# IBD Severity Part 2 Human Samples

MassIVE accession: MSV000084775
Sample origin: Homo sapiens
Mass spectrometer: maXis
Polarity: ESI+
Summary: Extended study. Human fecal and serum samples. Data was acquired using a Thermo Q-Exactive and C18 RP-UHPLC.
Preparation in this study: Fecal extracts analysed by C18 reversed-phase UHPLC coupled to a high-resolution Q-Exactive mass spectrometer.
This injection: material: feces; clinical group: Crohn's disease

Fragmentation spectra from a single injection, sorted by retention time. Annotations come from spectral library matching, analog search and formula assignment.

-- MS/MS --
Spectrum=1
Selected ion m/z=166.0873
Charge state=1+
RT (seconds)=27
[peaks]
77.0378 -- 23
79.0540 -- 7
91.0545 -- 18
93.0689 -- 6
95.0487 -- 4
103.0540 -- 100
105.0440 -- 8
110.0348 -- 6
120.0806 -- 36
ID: C9H11NO2, seen as [M+H]+. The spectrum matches Phenylalanine, c1(CC(N)C(=O)O)ccccc1 (MSI level 2). Isomers are not excluded.
Assigned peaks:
- 77.0378: C6H5+ phenyl
- 79.0540: C6H7+ from *c1ccccc1
- 91.0545: C7H7+ benzyl/tropylium
- 93.0689: C7H9+ from *Cc1ccccc1
- 103.0540: C8H7+ loss of CH5NO2
- 120.0806: C8H10N+ phenylalanine immonium

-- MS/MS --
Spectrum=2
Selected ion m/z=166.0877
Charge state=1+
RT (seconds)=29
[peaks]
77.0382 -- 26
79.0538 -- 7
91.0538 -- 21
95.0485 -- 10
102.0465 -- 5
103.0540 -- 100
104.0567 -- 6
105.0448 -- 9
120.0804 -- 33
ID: C9H11NO2, seen as [M+H]+. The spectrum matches Phenylalanine, NC(Cc1ccccc1)C(=O)O (MSI level 2). Compound class: Carboxylic acids and derivatives.
Assigned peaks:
- 77.0382: C6H5+ phenyl
- 79.0538: C6H7+ from *c1ccccc1
- 91.0538: C7H7+ benzyl/tropylium
- 103.0540: C8H7+ loss of CH5NO2
- 120.0804: C8H10N+ phenylalanine immonium

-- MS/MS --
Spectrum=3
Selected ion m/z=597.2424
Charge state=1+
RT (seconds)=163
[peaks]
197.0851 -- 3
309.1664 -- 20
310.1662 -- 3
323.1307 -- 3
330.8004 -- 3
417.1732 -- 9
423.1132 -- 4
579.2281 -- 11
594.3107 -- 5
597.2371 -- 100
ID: C28H31F2N8O5+ fits the precursor and fragments; [M+H]+ of C28H30F2N8O5. Structure not assigned.
Assigned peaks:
- 417.1732: C21H23F2N4O3+
- 579.2281: C28H29F2N8O4+ loss of H2O
- 597.2371: precursor

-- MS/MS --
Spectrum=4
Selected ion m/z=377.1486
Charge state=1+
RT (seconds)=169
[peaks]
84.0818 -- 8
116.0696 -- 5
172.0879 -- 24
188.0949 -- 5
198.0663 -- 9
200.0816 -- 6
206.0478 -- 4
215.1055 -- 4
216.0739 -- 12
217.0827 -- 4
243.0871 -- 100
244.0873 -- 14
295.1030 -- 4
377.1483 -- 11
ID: [M+H]+ of C17H20N4O6. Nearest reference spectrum Riboflavin, n1c2n(CC(O)C(O)C(O)CO)c3cc(C)c(C)cc3nc-2c(=O)[nH]c1=O; the fit is partial, so an isomer is as likely.
Assigned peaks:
- 172.0879: C12H12O+•
- 198.0663: C11H8N3O+
- 200.0816: C11H10N3O+
- 216.0739: C8H12N2O5+•
- 243.0871: C12H11N4O2+
- 244.0873: C16H10N3+
- 377.1483: precursor

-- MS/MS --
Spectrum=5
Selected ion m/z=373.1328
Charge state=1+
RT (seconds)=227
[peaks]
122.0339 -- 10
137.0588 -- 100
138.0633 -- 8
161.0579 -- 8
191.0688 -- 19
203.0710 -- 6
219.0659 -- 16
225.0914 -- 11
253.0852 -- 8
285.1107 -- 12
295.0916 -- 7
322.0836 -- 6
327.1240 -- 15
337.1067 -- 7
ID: Likely formula C20H20O7 ([M+H]+, ion C20H21O7+). Estimated probability 0.92.
Assigned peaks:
- 137.0588: C8H9O2+
- 203.0710: C12H11O3+
- 219.0659: C12H11O4+
- 225.0914: C15H13O2+
- 253.0852: C16H13O3+
- 285.1107: C17H17O4+ loss of C3H4O3
- 337.1067: C20H17O5+ loss of 2 H2O

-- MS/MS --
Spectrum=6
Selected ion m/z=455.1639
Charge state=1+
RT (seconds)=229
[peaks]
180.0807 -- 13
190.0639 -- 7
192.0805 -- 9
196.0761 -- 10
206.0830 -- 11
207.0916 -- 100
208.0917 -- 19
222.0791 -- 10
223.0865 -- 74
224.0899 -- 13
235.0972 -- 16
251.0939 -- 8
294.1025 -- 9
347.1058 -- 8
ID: Likely formula C22H23ClN6O3 ([M+H]+, ion C22H24ClN6O3+). Class: Azoles. Estimated probability 0.95.
Assigned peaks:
- 180.0807: C13H10N+
- 190.0639: C14H8N+
- 192.0805: C14H10N+
- 196.0761: C13H10NO+
- 206.0830: C14H10N2+•
- 207.0916: C14H11N2+
- 222.0791: C11H13ClN3+
- 223.0865: C14H11N2O+
- 235.0972: C14H11N4+
- 251.0939: C13H16ClN2O+
- 294.1025: C20H12N3+
- 347.1058: C20H16ClN4+

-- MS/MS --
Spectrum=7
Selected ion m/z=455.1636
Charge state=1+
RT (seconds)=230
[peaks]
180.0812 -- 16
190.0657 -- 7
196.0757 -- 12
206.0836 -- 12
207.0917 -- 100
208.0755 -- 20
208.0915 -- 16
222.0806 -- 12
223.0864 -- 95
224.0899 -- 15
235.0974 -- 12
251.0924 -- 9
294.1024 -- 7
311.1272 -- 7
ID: Likely formula C22H23ClN6O3 ([M+H]+, ion C22H24ClN6O3+). Class: Azoles. Estimated probability 0.96.
Assigned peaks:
- 180.0812: C13H10N+
- 190.0657: C14H8N+
- 196.0757: C13H10NO+
- 206.0836: C14H10N2+•
- 207.0917: C14H11N2+
- 208.0755: C14H10NO+
- 222.0806: C13H15ClO+•
- 223.0864: C14H11N2O+
- 235.0974: C14H11N4+
- 251.0924: C14H11N4O+
- 294.1024: C20H12N3+
- 311.1272: C14H20ClN4O2+

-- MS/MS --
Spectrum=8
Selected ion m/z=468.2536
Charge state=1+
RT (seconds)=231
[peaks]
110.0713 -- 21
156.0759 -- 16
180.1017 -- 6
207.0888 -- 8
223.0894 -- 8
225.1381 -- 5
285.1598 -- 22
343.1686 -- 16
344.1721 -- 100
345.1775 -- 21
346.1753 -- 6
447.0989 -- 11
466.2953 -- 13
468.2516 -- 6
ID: The ion is C26H34N3O5+. Possibly formed in the source. Estimated probability 0.96.
Assigned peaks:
- 110.0713: C5H8N3+
- 156.0759: C6H10N3O2+
- 180.1017: C10H14NO2+
- 225.1381: C15H17N2+
- 285.1598: C17H21N2O2+
- 343.1686: C24H23O2+
- 344.1721: C19H24N2O4+•
- 468.2516: precursor

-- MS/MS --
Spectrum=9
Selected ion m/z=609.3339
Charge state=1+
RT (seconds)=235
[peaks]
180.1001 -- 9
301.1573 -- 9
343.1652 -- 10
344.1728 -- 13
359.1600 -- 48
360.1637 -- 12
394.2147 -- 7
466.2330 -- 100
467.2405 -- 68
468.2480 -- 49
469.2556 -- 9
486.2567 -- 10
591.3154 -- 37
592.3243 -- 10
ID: Likely formula C33H44N4O7 ([M+H]+, ion C33H45N4O7+). Class: Tetrapyrroles and derivatives. Estimated probability 0.97.
Assigned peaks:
- 301.1573: C22H21O+
- 343.1652: C19H23N2O4+
- 344.1728: C19H24N2O4+•
- 359.1600: C19H23N2O5+
- 466.2330: C26H32N3O5+
- 468.2480: C26H34N3O5+
- 591.3154: C33H43N4O6+ loss of H2O

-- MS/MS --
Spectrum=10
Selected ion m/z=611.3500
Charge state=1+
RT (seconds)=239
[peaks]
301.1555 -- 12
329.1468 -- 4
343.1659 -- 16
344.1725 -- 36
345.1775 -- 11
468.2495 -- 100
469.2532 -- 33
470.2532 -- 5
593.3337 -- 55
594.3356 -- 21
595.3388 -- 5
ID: Likely formula C33H46N4O7 ([M+H]+, ion C33H47N4O7+). Class: Tetrapyrroles and derivatives. Estimated probability 0.99.
Assigned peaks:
- 343.1659: C19H23N2O4+
- 344.1725: C19H24N2O4+•
- 468.2495: C26H34N3O5+
- 593.3337: C33H45N4O6+ loss of H2O
Chance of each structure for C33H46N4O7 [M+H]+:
- CCC1C(C=C2NC(Cc3[nH]c(CC4NC(=O)C(C(C)O)=C4C)c(C)c3CCC(=O)O)=C(CCC(=O)O)C2C)NC(=O)C1C (6%)
- CC=C1C(O)NC(Cc2[nH]c(C=c3[nH]c(=C(O)C4NC(=O)C(C)C4CC)c(C)c3CCC(=O)O)c(CCC(=O)O)c2C)C1C (6%)
- none of these (88%)

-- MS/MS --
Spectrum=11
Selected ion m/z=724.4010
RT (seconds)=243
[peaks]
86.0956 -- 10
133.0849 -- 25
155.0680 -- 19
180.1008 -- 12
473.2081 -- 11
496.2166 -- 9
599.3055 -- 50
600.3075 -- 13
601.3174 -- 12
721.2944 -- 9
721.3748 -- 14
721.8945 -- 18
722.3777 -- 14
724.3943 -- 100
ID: No confident match or formula.

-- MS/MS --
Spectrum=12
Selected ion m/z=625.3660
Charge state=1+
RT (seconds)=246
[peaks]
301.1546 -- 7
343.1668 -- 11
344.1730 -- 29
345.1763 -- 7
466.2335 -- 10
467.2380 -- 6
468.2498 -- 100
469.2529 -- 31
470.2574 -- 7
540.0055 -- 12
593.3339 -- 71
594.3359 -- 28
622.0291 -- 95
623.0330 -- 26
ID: Likely formula C34H48N4O7 ([M+H]+, ion C34H49N4O7+). Class: Tetrapyrroles and derivatives. Estimated probability 0.94.
Assigned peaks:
- 301.1546: C17H21N2O3+
- 343.1668: C22H21N3O+•
- 344.1730: C19H24N2O4+•
- 466.2335: C26H32N3O5+
- 593.3339: C33H45N4O6+ loss of CH4O

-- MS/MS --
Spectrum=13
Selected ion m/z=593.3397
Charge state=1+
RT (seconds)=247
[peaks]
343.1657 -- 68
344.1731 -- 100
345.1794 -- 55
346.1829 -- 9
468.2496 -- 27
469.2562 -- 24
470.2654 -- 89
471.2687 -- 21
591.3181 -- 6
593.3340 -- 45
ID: Likely formula C33H44N4O6 ([M+H]+, ion C33H45N4O6+). Estimated probability 0.99.
Assigned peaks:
- 343.1657: C19H23N2O4+
- 344.1731: C19H24N2O4+•
- 345.1794: C19H25N2O4+
- 468.2496: C26H34N3O5+
- 470.2654: C26H36N3O5+
- 593.3340: precursor
Chance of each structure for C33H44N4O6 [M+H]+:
- Urobilinogen, CCC1=C(C)C(Cc2[nH]c(Cc3[nH]c(CC4NC(=O)C(C)=C4CC)c(C)c3CCC(=O)O)c(CCC(=O)O)c2C)NC1=O (49%)
- CCC1=C(C)C(Cc2[nH]c(Cc3[nH]c(CC4NC(=O)C(CC)=C4C)c(C)c3CCC(=O)O)c(CCC(=O)O)c2C)NC1=O (3%)
- CCC=C(C)C(Cc1[nH]c(C=C2N=C(CC3NC(=O)C(C)=C3CC)C(C)=C2CCC(=O)O)c(CCC(=O)O)c1C)NC=O (3%)
- none of these (45%)

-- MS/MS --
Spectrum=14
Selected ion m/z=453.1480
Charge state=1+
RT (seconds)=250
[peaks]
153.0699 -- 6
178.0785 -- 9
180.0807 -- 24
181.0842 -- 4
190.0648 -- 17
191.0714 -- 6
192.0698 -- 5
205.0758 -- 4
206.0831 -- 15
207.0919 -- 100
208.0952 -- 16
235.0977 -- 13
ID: The ion is C22H22ClN6O3+. Estimated probability 0.93.
Assigned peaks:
- 153.0699: C12H9+
- 180.0807: C13H10N+
- 190.0648: C14H8N+
- 205.0758: C14H9N2+
- 206.0831: C14H10N2+•
- 207.0919: C14H11N2+
- 235.0977: C14H11N4+

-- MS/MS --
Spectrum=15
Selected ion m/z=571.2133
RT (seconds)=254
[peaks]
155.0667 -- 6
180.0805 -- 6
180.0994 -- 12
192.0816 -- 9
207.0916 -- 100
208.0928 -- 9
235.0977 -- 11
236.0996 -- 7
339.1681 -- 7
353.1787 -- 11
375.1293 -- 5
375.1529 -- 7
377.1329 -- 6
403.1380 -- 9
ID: Not annotated.

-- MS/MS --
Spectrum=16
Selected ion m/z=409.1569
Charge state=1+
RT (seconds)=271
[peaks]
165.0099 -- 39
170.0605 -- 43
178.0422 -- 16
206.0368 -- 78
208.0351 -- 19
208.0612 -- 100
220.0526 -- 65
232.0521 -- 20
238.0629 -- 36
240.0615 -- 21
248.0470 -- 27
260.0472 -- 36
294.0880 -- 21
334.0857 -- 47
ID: [M+H]+ of C20H25ClN2O5: amlodipine, CCOC(=O)C1=C(COCCN)NC(C)=C(C(=O)OC)C1c1ccccc1Cl. Estimated probability 0.97.
Assigned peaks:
- 165.0099: C9H6ClO+
- 170.0605: C11H8NO+
- 178.0422: C10H9ClN+
- 206.0368: C11H9ClNO+
- 220.0526: C12H11ClNO+
- 232.0521: C13H11ClNO+
- 238.0629: C12H13ClNO2+
- 248.0470: C13H11ClNO2+
- 260.0472: C14H11ClNO2+
- 294.0880: C15H17ClNO3+
Chance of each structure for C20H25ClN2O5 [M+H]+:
- amlodipine, CCOC(=O)C1=C(COCCN)NC(C)=C(C(=O)OC)C1c1ccccc1Cl (97%)
- none of these (3%)

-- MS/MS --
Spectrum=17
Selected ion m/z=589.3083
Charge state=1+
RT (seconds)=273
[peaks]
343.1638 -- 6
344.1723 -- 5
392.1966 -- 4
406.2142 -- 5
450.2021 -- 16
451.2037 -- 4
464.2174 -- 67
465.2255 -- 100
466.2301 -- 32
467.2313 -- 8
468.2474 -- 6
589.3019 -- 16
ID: Likely formula C33H40N4O6 ([M+H]+, ion C33H41N4O6+). Class: Tetrapyrroles and derivatives. Estimated probability 0.96.
Assigned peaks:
- 343.1638: C19H23N2O4+
- 392.1966: C23H26N3O3+
- 450.2021: C25H28N3O5+
- 464.2174: C26H30N3O5+
- 465.2255: C28H33O6+
- 468.2474: C26H34N3O5+
- 589.3019: precursor
Chance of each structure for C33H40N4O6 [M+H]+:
- CC=C1C(=CC2=NC(=Cc3[nH]c(CC4NC(=O)C(CC)=C4C)c(C)c3CCC(=O)O)C(CCC(=O)O)=C2C)NC(=O)C1C (in silico) (13%)
- none of these (87%)

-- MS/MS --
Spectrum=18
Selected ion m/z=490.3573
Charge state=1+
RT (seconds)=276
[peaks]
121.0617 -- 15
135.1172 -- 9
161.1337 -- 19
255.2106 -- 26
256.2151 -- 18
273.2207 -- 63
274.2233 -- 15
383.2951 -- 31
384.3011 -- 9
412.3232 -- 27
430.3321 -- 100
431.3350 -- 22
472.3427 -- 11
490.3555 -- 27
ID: Likely formula C29H47NO5 ([M+H]+, ion C29H48NO5+). Class: Steroids and steroid derivatives. Estimated probability 0.91.
Assigned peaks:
- 135.1172: C10H15+
- 255.2106: C19H27+
- 273.2207: C19H29O+
- 383.2951: C26H39O2+
- 430.3321: C27H44NO3+ loss of C2H4O2
- 472.3427: C29H46NO4+ loss of H2O
- 490.3555: precursor
Chance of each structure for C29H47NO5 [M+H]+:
- CC(=O)OC1CC(CO)CNC12OC1CC3C4CCC5CC(O)CCC5(C)C4CCC3(C)C1C2C (in silico) (15%)
- CC(=O)OC1CCC2(C)C(CCC3C2CCC2(C)C3CC3OC4(NCC(CO)CC4O)C(C)C32)C1 (in silico) (3%)
- none of these (82%)

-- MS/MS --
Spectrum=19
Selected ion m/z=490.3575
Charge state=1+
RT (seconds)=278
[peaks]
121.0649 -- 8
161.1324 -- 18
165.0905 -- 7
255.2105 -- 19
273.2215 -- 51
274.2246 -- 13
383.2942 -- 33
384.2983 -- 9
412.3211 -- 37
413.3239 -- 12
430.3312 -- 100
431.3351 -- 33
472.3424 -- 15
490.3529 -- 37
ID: Likely formula C29H47NO5 ([M+H]+, ion C29H48NO5+). Class: Steroids and steroid derivatives. Estimated probability 0.94.
Assigned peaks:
- 121.0649: C8H9O+
- 161.1324: C12H17+
- 165.0905: C10H13O2+
- 255.2105: C19H27+
- 273.2215: C19H29O+
- 383.2942: C26H39O2+
- 412.3211: C27H42NO2+ loss of C2H6O3
- 430.3312: C27H44NO3+ loss of C2H4O2
- 472.3424: C29H46NO4+ loss of H2O
- 490.3529: precursor
Chance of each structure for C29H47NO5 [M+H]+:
- CC(=O)OC1CC(CO)CNC12OC1CC3C4CCC5CC(O)CCC5(C)C4CCC3(C)C1C2C (in silico) (15%)
- CC(=O)OC1CCC2(C)C(CCC3C2CCC2(C)C3CC3OC4(NCC(CO)CC4O)C(C)C32)C1 (in silico) (3%)
- none of these (82%)

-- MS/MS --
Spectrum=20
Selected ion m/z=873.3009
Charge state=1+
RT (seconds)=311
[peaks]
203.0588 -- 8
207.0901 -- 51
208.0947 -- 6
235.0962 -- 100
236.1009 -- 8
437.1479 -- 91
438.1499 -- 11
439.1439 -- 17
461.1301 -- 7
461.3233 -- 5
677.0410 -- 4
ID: The ion is C44H43Cl2N12O4+. Class: Benzene and substituted derivatives. Estimated probability 0.99.
Assigned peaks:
- 203.0588: C8H12ClN2O2+
- 207.0901: C8H16ClN2O2+
Chance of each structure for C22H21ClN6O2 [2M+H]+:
- Losartan carboxylic acid, CCCCc1nc(Cl)c(C(=O)O)n1Cc1ccc(-c2ccccc2-c2nn[nH]n2)cc1 (30%)
- none of these (70%)

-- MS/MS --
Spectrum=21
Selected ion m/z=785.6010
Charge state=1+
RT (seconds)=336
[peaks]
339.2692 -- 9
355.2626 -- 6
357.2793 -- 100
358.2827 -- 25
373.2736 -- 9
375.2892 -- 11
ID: The ion is C48H81O8+. Class: Steroids and steroid derivatives. Estimated probability 1.00.
Assigned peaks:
- 355.2626: C24H35O2+
- 357.2793: C24H37O2+
- 373.2736: C24H37O3+
- 375.2892: C24H39O3+
Chance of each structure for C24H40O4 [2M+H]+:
- ChenoDeoxyCholic acid, CC(CCC(=O)O)C1CCC2C3C(O)CC4CC(O)CCC4(C)C3CCC12C (30%)
- Hyodeoxycholic acid, CC(CCC(=O)O)C1CCC2C3CC(O)C4CC(O)CCC4(C)C3CCC12C (6%)
- none of these (64%)

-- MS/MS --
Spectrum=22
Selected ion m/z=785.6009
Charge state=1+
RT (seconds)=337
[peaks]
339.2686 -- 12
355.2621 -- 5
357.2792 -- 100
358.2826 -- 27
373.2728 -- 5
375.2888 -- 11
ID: The ion is C48H81O8+. Class: Steroids and steroid derivatives. Estimated probability 1.00.
Assigned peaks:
- 339.2686: C24H35O+
- 355.2621: C24H35O2+
- 357.2792: C24H37O2+
- 373.2728: C24H37O3+
- 375.2888: C24H39O3+
Chance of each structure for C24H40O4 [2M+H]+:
- Deoxycholic acid, CC(CCC(=O)O)C1CCC2C3CCC4CC(O)CCC4(C)C3CC(O)C12C (30%)
- ChenoDeoxyCholic acid, CC(CCC(=O)O)C1CCC2C3C(O)CC4CC(O)CCC4(C)C3CCC12C (13%)
- Hyodeoxycholic acid, CC(CCC(=O)O)C1CCC2C3CC(O)C4CC(O)CCC4(C)C3CCC12C (5%)
- CC(CCC(=O)O)C1CCC2C3CCC4CC(O)CCC4(C)C3C(O)CC12C (4%)
- 1beta,3alpha-Dihydroxy-5beta-cholan-24-oic Acid, CC(CCC(=O)O)C1CCC2C3CCC4CC(O)CC(O)C4(C)C3CCC12C (3%)
- none of these (45%)

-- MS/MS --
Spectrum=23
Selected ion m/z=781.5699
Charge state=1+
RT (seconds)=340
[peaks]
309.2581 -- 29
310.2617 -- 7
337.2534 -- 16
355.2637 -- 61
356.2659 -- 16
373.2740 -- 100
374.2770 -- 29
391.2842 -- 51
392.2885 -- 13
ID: The ion is C48H77O8+. Class: Steroids and steroid derivatives. Estimated probability 1.00.
Assigned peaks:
- 309.2581: C23H33+
- 337.2534: C24H33O+
- 355.2637: C24H35O2+
- 373.2740: C24H37O3+
- 391.2842: C24H39O4+
Chance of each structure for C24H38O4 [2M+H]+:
- 12-Ketolithocholic acid, CC(CCC(=O)O)C1CCC2C3CCC4CC(O)CCC4(C)C3CC(=O)C12C (30%)
- none of these (70%)

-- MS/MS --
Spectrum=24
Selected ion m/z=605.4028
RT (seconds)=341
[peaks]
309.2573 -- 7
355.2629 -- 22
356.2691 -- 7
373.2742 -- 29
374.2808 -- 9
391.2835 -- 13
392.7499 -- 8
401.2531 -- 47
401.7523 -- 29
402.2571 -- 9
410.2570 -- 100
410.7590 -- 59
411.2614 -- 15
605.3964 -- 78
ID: No annotation.

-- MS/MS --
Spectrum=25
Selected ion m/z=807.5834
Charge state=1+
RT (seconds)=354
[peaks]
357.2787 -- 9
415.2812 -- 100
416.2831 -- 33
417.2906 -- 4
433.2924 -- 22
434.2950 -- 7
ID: The ion is C48H80NaO8+. Estimated probability 1.00.
Assigned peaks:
- 357.2787: C24H37O2+
- 415.2812: C24H40NaO4+
- 433.2924: C24H42NaO5+
Chance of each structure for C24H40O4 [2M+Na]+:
- Deoxycholic acid, CC(CCC(=O)O)C1CCC2C3CCC4CC(O)CCC4(C)C3CC(O)C12C (30%)
- ChenoDeoxyCholic acid, CC(CCC(=O)O)C1CCC2C3C(O)CC4CC(O)CCC4(C)C3CCC12C (12%)
- none of these (58%)

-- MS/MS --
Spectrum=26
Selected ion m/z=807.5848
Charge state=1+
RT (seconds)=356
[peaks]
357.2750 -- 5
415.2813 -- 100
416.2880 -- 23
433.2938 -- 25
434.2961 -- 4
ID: The ion is C48H80NaO8+. Estimated probability 0.97.
Assigned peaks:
- 357.2750: C22H38NaO2+
- 415.2813: C24H40NaO4+
- 416.2880: C24H41NaO4+•
- 433.2938: C26H41O5+
Chance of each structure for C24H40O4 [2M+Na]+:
- ChenoDeoxyCholic acid, CC(CCC(=O)O)C1CCC2C3C(O)CC4CC(O)CCC4(C)C3CCC12C (19%)
- Hyodeoxycholic acid, CC(CCC(=O)O)C1CCC2C3CC(O)C4CC(O)CCC4(C)C3CCC12C (8%)
- CC(CCC(=O)O)C1CCC2C3CCC4CC(O)CCC4(C)C3C(O)CC12C (6%)
- 1beta,3alpha-Dihydroxy-5beta-cholan-24-oic Acid, CC(CCC(=O)O)C1CCC2C3CCC4CC(O)CC(O)C4(C)C3CCC12C (4%)
- none of these (63%)

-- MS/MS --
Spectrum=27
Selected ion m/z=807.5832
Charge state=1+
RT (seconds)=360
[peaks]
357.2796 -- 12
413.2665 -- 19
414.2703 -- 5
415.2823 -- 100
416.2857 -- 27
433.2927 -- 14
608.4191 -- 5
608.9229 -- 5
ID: The ion is C48H80NaO8+. Estimated probability 1.00.
Assigned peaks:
- 357.2796: C24H37O2+

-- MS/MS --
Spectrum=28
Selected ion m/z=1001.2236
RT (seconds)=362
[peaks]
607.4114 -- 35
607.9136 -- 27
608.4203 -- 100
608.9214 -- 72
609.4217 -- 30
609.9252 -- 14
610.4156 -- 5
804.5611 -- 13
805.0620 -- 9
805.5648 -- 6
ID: Unassigned.

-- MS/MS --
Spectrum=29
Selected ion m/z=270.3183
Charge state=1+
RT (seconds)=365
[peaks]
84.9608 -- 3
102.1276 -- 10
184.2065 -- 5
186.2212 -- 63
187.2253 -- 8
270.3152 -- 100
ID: The ion is C18H40N+. Estimated probability 1.00.
Assigned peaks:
- 102.1276: C6H16N+
- 184.2065: C12H26N+ loss of C6H14
- 186.2212: C12H28N+ loss of C6H12
- 270.3152: precursor

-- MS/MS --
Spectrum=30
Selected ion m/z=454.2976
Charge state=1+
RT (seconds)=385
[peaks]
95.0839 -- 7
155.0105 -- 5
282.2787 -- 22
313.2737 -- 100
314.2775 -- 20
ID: [M+H]+ of LPE 16:0, C21H44NO7P (rule-based lipid annotation).
Assigned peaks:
- 155.0105: C3H8O5P+
- 282.2787: C18H36NO+
- 313.2737: C19H37O3+

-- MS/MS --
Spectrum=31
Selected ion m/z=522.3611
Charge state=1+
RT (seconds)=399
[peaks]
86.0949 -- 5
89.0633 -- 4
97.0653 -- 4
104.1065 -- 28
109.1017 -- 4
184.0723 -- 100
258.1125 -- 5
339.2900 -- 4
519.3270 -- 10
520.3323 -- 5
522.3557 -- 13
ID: Lipid: LPC 18:1 (C26H52NO7P, [M+H]+).
Assigned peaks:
- 97.0653: C6H9O+
- 104.1065: C5H14NO+
- 109.1017: C8H13+
- 184.0723: C5H15NO4P+
- 339.2900: C21H39O3+
- 522.3557: precursor

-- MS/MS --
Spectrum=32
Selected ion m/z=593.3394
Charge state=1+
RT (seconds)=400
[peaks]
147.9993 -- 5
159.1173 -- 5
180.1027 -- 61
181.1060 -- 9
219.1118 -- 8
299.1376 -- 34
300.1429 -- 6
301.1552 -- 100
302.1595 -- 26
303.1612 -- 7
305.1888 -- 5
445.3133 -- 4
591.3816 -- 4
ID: Likely formula C33H44N4O6 ([M+H]+, ion C33H45N4O6+). Class: Tetrapyrroles and derivatives. Estimated probability 0.96.
Assigned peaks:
- 159.1173: C12H15+
- 219.1118: C12H15N2O2+
- 299.1376: C17H19N2O3+
- 301.1552: C17H21N2O3+
- 305.1888: C22H25O+
Chance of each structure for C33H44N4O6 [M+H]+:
- Urobilinogen, CCC1=C(C)C(Cc2[nH]c(Cc3[nH]c(CC4NC(=O)C(C)=C4CC)c(C)c3CCC(=O)O)c(CCC(=O)O)c2C)NC1=O (45%)
- none of these (55%)

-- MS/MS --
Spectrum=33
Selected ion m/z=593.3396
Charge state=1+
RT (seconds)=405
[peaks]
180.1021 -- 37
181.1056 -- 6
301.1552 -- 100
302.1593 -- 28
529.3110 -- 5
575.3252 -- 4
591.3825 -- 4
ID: Likely formula C33H44N4O6 ([M+H]+, ion C33H45N4O6+). Estimated probability 0.98.
Assigned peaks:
- 180.1021: C10H14NO2+
- 301.1552: C17H21N2O3+
Chance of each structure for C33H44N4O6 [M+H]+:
- Urobilinogen, CCC1=C(C)C(Cc2[nH]c(Cc3[nH]c(CC4NC(=O)C(C)=C4CC)c(C)c3CCC(=O)O)c(CCC(=O)O)c2C)NC1=O (45%)
- none of these (55%)
